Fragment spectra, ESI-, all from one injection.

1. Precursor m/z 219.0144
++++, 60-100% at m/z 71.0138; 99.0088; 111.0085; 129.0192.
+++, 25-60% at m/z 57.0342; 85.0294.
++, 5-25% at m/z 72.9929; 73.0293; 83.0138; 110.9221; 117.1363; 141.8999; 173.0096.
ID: Composition C7H7O8-; not identified further. Elutes at 7.5 min. CE 30.
Assigned peaks: 173.0096: C6H5O6- (CH2O2 lost); 129.0192: C5H5O4- (C2H2O4 lost); 111.0085: C5H3O3-; 99.0088: C4H3O3-; 85.0294: C4H5O2-; 83.0138: C4H3O2-; 73.0293: C3H5O2-; 72.9929: C2HO3-; 71.0138: C3H3O2-; 57.0342: C3H5O-

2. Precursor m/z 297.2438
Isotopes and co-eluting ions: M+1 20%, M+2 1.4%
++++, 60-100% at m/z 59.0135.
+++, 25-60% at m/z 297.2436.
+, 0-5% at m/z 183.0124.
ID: Composition C18H33O3-; not identified further. Elutes at 7.4 min. CE 30.
Assigned peaks: 297.2436: C18H33O3- (precursor); 59.0135: C2H3O2-

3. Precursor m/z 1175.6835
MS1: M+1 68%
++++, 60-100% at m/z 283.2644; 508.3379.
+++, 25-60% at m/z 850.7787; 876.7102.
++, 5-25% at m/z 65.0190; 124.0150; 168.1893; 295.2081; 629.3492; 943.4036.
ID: Not annotated. Elutes at 7.5 min. CE 30.

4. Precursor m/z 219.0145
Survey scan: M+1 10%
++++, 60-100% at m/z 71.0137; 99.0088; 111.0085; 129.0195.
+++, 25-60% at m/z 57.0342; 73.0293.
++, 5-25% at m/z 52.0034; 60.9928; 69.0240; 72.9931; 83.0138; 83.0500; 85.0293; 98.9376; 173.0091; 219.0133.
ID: Composition C7H7O8-; not identified further. Elutes at 7.6 min. CE 30.
Assigned peaks: 219.0133: C7H7O8- (precursor); 173.0091: C6H5O6- (CH2O2 lost); 129.0195: C5H5O4- (C2H2O4 lost); 111.0085: C5H3O3-; 99.0088: C4H3O3-; 85.0293: C4H5O2-; 83.0138: C4H3O2-; 73.0293: C3H5O2-; 72.9931: C2HO3-; 71.0137: C3H3O2-; 60.9928: CHO3-; 57.0342: C3H5O-

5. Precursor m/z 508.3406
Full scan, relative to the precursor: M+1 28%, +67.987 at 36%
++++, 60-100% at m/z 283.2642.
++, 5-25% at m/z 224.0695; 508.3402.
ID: Composition C25H51NO7P-; not identified further. Class: Glycerophospholipids. Elutes at 7.4 min. CE 30.
Assigned peaks: 508.3402: C25H51NO7P- (precursor); 283.2642: C18H35O2-; 224.0695: C7H15NO5P-

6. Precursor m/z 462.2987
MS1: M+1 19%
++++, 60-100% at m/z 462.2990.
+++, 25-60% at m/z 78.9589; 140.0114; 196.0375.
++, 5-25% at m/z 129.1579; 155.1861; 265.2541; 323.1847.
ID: Likely formula C23H46NO6P ([M-H]-, ion C23H45NO6P-). Class: Glycerophospholipids. Elutes at 7.5 min. CE 30.
Assigned peaks: 462.2990: C23H45NO6P- (precursor); 265.2541: C18H33O-; 196.0375: C5H11NO5P-; 140.0114: C2H7NO4P-; 78.9589: O3P-

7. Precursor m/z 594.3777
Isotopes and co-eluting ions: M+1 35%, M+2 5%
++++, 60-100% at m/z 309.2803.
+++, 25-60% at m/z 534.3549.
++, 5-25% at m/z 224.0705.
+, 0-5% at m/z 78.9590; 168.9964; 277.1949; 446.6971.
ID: Level 3: LPC 20:1 | C28H56NO7P | [M+HCOO]-. The chain is known only by its carbons and double bonds. Elutes at 7.7 min. CE 30.
Assigned peaks: 534.3549: C27H53NO7P- (C2H4O2 lost); 309.2803: C20H37O2-; 78.9590: O3P-

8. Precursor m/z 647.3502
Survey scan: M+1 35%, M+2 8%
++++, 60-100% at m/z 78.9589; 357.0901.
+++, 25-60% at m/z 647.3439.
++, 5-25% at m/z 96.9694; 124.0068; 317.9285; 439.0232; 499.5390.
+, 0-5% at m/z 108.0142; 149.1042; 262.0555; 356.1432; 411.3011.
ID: No confident match or formula. Elutes at 7.7 min. CE 30.

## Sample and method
Instrument: Thermo Q Exactive Orbitrap
Study design: Heart lipidomics of wild type and CHCHD10 S55L heterozygous knock-in mice fed a control or high fat diet from in utero until 75 days. The study tests how high fat diet alters the heart lipid profile in mutant versus wild type mice.
Run type: pooled QC
Method: negative mode
Sample metadata: sample source: Heart; treatment: Control Diet; genotype: WT
Data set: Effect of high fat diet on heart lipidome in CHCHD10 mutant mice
